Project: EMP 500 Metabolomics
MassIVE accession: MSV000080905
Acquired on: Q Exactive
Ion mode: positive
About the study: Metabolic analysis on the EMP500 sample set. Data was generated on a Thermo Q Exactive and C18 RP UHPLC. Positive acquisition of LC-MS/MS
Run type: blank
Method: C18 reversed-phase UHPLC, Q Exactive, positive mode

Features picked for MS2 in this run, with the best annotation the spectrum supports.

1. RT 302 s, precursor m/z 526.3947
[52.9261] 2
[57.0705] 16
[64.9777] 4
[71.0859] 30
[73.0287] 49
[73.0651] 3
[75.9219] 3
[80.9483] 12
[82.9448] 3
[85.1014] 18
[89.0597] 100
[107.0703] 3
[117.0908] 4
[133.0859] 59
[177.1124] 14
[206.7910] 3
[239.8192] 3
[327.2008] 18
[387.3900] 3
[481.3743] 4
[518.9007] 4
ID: C26H56NO9+; most likely C26H52O9 as [M+NH4]+. No structure assigned. Class: Carboxylic acids and derivatives.
Ranked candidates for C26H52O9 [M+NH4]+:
  CCCCCCCCCCCOCCOCCOCCOCCOCCOCCOCCOC=O (in silico): 9%
  CCCCCCCCCCCC(=O)OCCOCCOCCOCCOCCOCCOCCO: 6%
  other: 85%

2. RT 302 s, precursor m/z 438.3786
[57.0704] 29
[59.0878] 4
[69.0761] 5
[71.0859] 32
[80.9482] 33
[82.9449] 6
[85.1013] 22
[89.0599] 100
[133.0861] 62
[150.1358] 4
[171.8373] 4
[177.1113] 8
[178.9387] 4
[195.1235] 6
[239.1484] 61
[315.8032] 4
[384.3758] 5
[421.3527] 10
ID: C23H52NO6+; most likely C23H48O6 as [M+NH4]+. No structure assigned. Class: Organooxygen compounds.
Ranked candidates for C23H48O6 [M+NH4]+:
  2-[2-[2-[2-(2-tridecoxyethoxy)ethoxy]ethoxy]ethoxy]ethanol, CCCCCCCCCCCCCOCCOCCOCCOCCOCCO: 30%
  other: 70%

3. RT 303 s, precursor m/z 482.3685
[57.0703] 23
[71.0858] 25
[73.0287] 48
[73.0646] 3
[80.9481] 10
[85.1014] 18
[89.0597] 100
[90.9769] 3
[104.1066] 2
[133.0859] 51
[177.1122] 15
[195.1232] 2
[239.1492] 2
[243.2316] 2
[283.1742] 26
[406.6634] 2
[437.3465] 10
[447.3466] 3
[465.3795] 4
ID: C24H52NO8+; most likely C24H48O8 as [M+NH4]+. No structure assigned. Class: Carboxylic acids and derivatives.
Ranked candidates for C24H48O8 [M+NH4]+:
  CCCCCCCCCCCOCCOCCOCCOCCOCCOCCOC=O (in silico): 6%
  CCCCCCCCCCCC(=O)OCCOCCOCCOCCOCCOCCO: 4%
  other: 90%

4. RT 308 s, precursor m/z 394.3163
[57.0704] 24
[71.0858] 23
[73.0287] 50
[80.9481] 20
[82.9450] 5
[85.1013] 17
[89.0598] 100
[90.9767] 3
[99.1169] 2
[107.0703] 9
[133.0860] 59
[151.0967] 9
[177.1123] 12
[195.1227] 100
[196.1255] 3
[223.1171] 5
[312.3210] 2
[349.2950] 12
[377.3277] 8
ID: C20H44NO6+; most likely C20H40O6 as [M+NH4]+. No structure assigned. Class: Carboxylic acids and derivatives.

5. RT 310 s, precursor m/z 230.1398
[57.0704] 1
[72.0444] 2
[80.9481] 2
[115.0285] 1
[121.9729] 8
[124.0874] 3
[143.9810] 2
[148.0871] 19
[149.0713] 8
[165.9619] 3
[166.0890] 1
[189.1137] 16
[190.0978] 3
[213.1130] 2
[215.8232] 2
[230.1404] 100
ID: Ion formula C12H16N5+; adduct and structure open.

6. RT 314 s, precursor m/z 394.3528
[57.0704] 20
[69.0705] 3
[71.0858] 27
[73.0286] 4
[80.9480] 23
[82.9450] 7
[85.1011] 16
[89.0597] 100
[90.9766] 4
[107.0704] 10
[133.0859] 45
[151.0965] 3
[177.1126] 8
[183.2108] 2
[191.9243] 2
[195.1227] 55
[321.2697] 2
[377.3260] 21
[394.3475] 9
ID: C21H48NO5+; most likely C21H44O5 as [M+NH4]+. No structure assigned. Class: Organooxygen compounds.
Ranked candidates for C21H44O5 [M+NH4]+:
  2-[2-[2-(2-tridecoxyethoxy)ethoxy]ethoxy]ethanol, CCCCCCCCCCCCCOCCOCCOCCOCCO: 30%
  2-[2-[2-[2-(11-methyldodecoxy)ethoxy]ethoxy]ethoxy]ethanol, CC(C)CCCCCCCCCCOCCOCCOCCOCCO: 5%
  other: 65%

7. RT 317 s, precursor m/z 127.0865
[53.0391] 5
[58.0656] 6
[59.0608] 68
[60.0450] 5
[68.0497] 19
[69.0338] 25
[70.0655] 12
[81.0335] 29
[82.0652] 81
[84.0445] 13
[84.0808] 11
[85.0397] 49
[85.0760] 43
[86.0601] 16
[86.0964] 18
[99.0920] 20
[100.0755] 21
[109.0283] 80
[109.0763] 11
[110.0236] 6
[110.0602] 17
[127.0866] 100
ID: C6H11N2O+; most likely C6H10N2O as [M+H]+. No structure assigned.
Ranked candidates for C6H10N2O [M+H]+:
  2,4-dimethyl-4,5-dihydro-1H-pyrimidin-6-one, CC1=NC(C)CC(=O)N1: 51%
  2,5-dimethyl-4,5-dihydro-1H-pyrimidin-6-one, CC1=NCC(C)C(=O)N1: 12%
  2-methyl-1,4,5,6-tetrahydro-1,3-diazepin-7-one, CC1=NCCCC(=O)N1: 5%
  other: 32%

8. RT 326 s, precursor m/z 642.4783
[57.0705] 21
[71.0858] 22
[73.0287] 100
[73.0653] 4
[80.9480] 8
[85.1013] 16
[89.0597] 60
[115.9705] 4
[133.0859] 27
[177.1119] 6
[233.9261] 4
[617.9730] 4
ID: C32H68NO11+; most likely C32H64O11 as [M+NH4]+. No structure assigned.
Ranked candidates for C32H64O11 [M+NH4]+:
  CCCCCCCCCCCCCOCCOCCOCCOCCOCCOCCOCCOCCOCCOC=O (in silico): 5%
  CCCCCCCCCCCCCC(=O)OCCOCCOCCOCCOCCOCCOCCOCCOCCO: 4%
  CCCCCCCCCCCCOCCOCCOCCOCCOCCOCCOCCOCCOCCOC(C)=O: 4%
  other: 87%

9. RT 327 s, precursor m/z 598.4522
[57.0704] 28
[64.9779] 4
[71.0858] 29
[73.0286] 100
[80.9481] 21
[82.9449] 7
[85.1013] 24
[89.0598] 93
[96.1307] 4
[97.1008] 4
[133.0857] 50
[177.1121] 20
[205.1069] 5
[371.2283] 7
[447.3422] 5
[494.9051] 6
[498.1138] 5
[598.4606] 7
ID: C30H64NO10+; most likely C30H60O10 as [M+NH4]+. No structure assigned. Class: Carboxylic acids and derivatives.
Ranked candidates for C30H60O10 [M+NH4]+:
  CCCCCCCCCCCCCOCCOCCOCCOCCOCCOCCOCCOCCOC=O (in silico): 18%
  CCCCCCCCCCCCCOCCOCCOCCOCCOCCOCCOCCOCCC(=O)O: 4%
  other: 78%

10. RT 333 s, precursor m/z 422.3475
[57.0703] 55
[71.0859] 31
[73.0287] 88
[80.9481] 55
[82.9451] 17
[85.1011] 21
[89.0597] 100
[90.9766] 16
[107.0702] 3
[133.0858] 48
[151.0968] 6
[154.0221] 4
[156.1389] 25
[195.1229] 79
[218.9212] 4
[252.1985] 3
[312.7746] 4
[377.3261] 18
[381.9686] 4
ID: Ion formula C22H48NO6+; adduct and structure open. Class: Carboxylic acids and derivatives.

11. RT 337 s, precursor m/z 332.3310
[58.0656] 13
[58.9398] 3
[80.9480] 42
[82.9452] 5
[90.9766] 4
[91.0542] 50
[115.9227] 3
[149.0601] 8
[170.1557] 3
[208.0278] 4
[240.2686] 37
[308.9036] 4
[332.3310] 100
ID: Benzyl-dimethyl-tetradecylammonium, CCCCCCCCCCCCCC[N+](C)(C)Cc1ccccc1 or a close isomer (C23H42N, [M]+). Class: Benzene and substituted derivatives.
Ranked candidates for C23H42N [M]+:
  Benzyl-dimethyl-tetradecylammonium, CCCCCCCCCCCCCC[N+](C)(C)Cc1ccccc1: 98%
  other: 2%

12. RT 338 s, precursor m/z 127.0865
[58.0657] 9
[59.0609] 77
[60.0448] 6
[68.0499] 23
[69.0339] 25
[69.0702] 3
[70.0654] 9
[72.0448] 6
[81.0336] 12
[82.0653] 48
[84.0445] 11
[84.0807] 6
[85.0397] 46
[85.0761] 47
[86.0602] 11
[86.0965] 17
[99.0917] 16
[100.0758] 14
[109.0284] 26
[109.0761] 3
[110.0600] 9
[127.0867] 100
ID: Ion formula C6H11N2O+; adduct and structure open.

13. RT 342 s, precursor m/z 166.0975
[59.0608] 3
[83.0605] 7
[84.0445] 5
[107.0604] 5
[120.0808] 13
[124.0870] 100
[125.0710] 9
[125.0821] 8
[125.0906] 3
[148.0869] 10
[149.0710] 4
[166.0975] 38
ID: Ion formula C8H12N3O+; adduct and structure open.

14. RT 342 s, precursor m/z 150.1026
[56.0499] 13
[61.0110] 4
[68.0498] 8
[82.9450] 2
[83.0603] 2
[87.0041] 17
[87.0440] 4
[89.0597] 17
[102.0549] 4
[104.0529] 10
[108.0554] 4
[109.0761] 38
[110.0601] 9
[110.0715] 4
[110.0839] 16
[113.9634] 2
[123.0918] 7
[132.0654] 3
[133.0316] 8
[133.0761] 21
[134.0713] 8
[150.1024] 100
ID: Ion formula C8H12N3+; adduct and structure open.

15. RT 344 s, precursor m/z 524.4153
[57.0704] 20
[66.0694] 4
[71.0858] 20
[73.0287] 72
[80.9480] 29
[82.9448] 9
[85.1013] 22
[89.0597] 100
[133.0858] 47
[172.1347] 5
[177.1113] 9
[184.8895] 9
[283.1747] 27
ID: C27H58NO8+; most likely C27H54O8 as [M+NH4]+. No structure assigned. Class: Carboxylic acids and derivatives.
Ranked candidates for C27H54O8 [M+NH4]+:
  CCCCCCCCCCCCCCOCCOCCOCCOCCOCCOCCOC=O (in silico): 14%
  other: 86%

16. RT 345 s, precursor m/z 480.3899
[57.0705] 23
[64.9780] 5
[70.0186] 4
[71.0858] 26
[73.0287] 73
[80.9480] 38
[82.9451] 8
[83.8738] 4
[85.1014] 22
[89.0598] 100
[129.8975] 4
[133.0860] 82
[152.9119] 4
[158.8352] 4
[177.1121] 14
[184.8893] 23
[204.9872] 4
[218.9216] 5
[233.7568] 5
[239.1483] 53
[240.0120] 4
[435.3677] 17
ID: C25H54NO7+; most likely C25H50O7 as [M+NH4]+. No structure assigned. Class: Carboxylic acids and derivatives.
Ranked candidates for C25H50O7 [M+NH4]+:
  CCCCCCCCCCCCCCOCCOCCOCCOCCOCCOC=O (in silico): 11%
  CCCCCCCCCCCCCOCCOCCOCCOCCOCCOC(C)=O: 5%
  other: 84%

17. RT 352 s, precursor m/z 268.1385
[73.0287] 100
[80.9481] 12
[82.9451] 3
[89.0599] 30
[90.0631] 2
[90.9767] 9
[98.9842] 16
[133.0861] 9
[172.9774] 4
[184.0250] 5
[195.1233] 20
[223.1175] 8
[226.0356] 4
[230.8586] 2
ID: C10H22NO7+; most likely C10H18O7 as [M+NH4]+. No structure assigned. Class: Carboxylic acids and derivatives.
Ranked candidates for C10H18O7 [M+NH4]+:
  2-[2-[2-(2-formyloxyethoxy)ethoxy]ethoxy]ethyl formate, O=COCCOCCOCCOCCOC=O: 44%
  O=CC(=O)OCCOCCOCCOCCO (in silico): 6%
  other: 50%

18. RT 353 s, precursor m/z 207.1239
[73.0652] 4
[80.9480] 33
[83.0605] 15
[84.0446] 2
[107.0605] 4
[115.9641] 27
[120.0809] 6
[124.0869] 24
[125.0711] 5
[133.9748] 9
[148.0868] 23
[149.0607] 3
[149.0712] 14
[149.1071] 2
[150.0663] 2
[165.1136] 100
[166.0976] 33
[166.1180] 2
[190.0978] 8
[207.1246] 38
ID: Ion formula C10H15N4O+; adduct and structure open.

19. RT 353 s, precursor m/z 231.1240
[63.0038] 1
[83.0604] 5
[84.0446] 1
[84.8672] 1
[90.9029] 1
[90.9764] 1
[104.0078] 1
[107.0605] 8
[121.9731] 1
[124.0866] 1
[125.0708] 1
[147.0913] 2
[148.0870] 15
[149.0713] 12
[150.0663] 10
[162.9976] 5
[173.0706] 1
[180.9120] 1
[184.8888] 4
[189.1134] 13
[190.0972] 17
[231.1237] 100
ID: Ion formula C12H15N4O+; adduct and structure open.

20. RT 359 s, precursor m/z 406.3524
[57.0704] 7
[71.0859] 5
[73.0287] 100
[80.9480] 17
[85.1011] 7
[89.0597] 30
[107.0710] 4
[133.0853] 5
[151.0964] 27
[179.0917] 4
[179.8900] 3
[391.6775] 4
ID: C22H48NO5+; most likely C22H44O5 as [M+NH4]+. No structure assigned.
Ranked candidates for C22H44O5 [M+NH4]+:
  CCCCCCCCCCCCCCCOCCOCCOCCOC=O (in silico): 16%
  other: 84%

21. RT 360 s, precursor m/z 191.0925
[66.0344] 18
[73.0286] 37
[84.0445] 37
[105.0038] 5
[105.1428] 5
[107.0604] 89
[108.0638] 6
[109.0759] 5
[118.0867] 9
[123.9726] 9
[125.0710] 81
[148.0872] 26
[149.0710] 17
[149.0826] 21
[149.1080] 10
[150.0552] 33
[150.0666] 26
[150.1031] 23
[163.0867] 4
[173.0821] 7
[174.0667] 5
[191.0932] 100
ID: Tentative composition C9H11N4O+.

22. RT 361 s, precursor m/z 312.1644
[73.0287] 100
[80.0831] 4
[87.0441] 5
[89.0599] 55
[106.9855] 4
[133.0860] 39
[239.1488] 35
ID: Ion formula C12H26NO8+; adduct and structure open. Class: Carboxylic acids and derivatives.

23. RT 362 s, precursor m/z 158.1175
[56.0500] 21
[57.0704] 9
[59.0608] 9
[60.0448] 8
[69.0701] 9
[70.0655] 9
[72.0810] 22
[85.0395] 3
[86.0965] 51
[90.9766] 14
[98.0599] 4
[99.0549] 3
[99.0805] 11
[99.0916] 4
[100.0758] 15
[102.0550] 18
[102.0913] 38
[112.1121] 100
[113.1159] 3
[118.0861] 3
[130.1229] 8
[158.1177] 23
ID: C8H16NO2+; most likely C8H15NO2 as [M+H]+. No structure assigned. Class: Carboxylic acids and derivatives.

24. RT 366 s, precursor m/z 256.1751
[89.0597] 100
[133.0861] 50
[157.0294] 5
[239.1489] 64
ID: Best structure, with high confidence: pentaethylene glycol, OCCOCCOCCOCCOCCO (C10H22O6, [M+NH4]+). Class: Organooxygen compounds.
Ranked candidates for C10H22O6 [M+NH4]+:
  pentaethylene glycol, OCCOCCOCCOCCOCCO: 91%
  other: 9%

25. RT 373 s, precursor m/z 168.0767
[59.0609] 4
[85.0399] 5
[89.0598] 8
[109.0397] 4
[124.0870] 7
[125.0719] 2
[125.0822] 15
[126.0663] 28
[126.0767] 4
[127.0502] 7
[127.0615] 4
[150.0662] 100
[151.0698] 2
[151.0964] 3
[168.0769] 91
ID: C7H10N3O2+; most likely C7H9N3O2 as [M+H]+. No structure assigned.
Ranked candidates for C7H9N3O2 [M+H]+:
  N-(6-methoxypyrimidin-4-yl)acetamide, COc1cc(NC(C)=O)ncn1: 6%
  CC(=O)c1c(N)nc(C)[nH]c1=O (in silico): 4%
  N-(2-methyl-6-oxo-1H-pyrimidin-4-yl)acetamide, CC(=O)Nc1cc(=O)[nH]c(C)n1 (in silico): 3%
  other: 87%
